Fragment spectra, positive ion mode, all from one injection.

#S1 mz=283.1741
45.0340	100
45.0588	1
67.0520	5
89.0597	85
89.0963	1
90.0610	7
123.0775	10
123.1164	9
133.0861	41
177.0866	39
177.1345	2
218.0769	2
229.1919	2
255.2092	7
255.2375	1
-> Fragment formulas: 89.0597 C4H9O2+, 45.0340 C2H5O+. Hexaethylene glycol, OCCOCCOCCOCCOCCOCCO or a close isomer (C12H26O7, [M+H]+). Class: Organooxygen compounds. tR 164 s.
Possible structures for C12H26O7 [M+H]+ (probability): Hexaethylene glycol, OCCOCCOCCOCCOCCOCCO: 0.47; something else: 0.53

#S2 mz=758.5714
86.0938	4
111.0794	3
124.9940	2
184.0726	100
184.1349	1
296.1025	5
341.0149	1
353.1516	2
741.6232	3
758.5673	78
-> [M+H]+ of PC 34:2, C42H80NO8P (rule-based lipid annotation). tR 175 s.

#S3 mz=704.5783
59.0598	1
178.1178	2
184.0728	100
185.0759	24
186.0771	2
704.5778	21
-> No confident match or formula. tR 177 s.

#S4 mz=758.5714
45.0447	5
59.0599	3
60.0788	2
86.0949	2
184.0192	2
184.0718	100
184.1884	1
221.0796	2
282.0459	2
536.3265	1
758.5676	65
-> PC 34:2, C42H80NO8P, [M+H]+; phosphatidylcholine by its class-specific fragments. tR 179 s.

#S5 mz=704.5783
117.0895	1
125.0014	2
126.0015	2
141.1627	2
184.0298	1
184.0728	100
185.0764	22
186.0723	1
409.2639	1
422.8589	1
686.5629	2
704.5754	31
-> No annotation. tR 181 s.

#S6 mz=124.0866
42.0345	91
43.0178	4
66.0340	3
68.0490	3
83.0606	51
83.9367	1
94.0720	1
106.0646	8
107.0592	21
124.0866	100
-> Main product ions: 107.0592 C6H7N2+, 83.0606 C4H7N2+, 42.0345 C2H4N+. Ion formula C6H10N3+; adduct and structure open. tR 183 s.

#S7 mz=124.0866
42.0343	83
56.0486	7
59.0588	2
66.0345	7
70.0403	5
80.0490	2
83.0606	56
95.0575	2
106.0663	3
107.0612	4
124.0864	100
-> Assigned ions: 83.0606 C4H7N2+, 66.0345 C4H4N+, 56.0486 C3H6N+, 42.0343 C2H4N+. Ion formula C6H10N3+; adduct and structure open. tR 185 s.

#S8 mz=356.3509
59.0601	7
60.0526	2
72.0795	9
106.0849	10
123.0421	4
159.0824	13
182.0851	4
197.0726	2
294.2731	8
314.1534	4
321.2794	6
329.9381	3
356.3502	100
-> Not annotated. tR 189 s.

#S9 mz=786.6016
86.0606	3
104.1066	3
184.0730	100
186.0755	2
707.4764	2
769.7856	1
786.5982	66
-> Fragments are those of a phosphatidylcholine. Mass fits PC 36:2, C44H84NO8P, as [M+H]+. tR 193 s.

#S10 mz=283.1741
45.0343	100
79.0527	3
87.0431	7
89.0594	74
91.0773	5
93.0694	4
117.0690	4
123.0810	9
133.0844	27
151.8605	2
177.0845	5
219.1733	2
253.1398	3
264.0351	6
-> Fragments: 123.0810 C8H11O+, 89.0594 C4H9O2+, 87.0431 C4H7O2+, 45.0343 C2H5O+. Hexaethylene glycol, OCCOCCOCCOCCOCCOCCO or a close isomer (C12H26O7, [M+H]+). tR 198 s.
Possible structures for C12H26O7 [M+H]+ (probability): Hexaethylene glycol, OCCOCCOCCOCCOCCOCCO: 0.47; something else: 0.53

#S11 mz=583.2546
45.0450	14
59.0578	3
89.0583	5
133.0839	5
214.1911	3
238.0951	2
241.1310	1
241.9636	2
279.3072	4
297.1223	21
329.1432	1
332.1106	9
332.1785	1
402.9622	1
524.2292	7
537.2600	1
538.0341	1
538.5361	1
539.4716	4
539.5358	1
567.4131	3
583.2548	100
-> No annotation. tR 199 s.

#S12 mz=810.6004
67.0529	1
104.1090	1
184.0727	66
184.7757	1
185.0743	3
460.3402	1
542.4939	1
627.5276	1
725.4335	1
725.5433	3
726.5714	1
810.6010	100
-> Fragments: 725.5433 C42H78O7P+, 184.0727 C5H15NO4P+. Fragments are those of a phosphatidylcholine. Mass fits PC 38:4, C46H84NO8P, as [M+H]+. tR 199 s.

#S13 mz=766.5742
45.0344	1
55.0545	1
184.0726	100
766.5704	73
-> Ion formula C44H81NO7P+; adduct and structure open. tR 202 s.

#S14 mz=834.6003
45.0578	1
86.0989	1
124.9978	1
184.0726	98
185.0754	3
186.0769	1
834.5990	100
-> Fragments are those of a phosphatidylcholine. Mass fits PC 40:6, C48H84NO8P, as [M+H]+. Only the total of carbons and double bonds is known. tR 207 s.

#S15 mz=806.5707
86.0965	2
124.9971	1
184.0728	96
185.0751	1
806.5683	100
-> [M+H]+ of PC 38:6, C46H80NO8P. tR 211 s.

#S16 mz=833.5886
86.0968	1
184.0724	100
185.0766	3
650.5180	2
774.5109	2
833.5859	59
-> No annotation. tR 222 s.

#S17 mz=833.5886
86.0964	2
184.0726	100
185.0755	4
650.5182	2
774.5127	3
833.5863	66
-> Unassigned. tR 224 s.

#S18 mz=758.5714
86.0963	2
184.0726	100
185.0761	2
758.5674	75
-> Ion C42H81NO8P+, likely [M+H]+ of C42H80NO8P; structure open. Class: Glycerophospholipids. tR 224 s.

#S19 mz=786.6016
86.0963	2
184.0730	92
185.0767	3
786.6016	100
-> Ion formula C44H85NO8P+; adduct and structure open. tR 227 s.

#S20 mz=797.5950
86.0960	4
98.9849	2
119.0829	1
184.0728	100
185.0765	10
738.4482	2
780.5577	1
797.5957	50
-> No confident match or formula. tR 233 s.

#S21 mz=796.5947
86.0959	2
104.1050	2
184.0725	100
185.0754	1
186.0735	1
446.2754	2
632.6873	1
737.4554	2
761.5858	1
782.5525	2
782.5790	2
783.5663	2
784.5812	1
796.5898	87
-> Not annotated. tR 235 s.

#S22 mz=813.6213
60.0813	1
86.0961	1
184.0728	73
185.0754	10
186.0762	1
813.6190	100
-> No annotation. tR 236 s.

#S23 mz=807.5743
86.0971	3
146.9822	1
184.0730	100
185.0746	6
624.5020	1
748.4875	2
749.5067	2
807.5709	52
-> No annotation. tR 237 s.

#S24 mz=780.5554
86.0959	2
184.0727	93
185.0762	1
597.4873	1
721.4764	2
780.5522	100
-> Ion C44H79NO8P+, likely [M+H]+ of C44H78NO8P; structure open. tR 238 s.

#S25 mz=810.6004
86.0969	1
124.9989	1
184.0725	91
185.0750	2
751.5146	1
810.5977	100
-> Level 3: PC 38:4 | C46H84NO8P | [M+H]+. tR 240 s.

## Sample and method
Organism or sample type: Homo sapiens
Acquired on: 6545 Q-TOF LC/MS
Study: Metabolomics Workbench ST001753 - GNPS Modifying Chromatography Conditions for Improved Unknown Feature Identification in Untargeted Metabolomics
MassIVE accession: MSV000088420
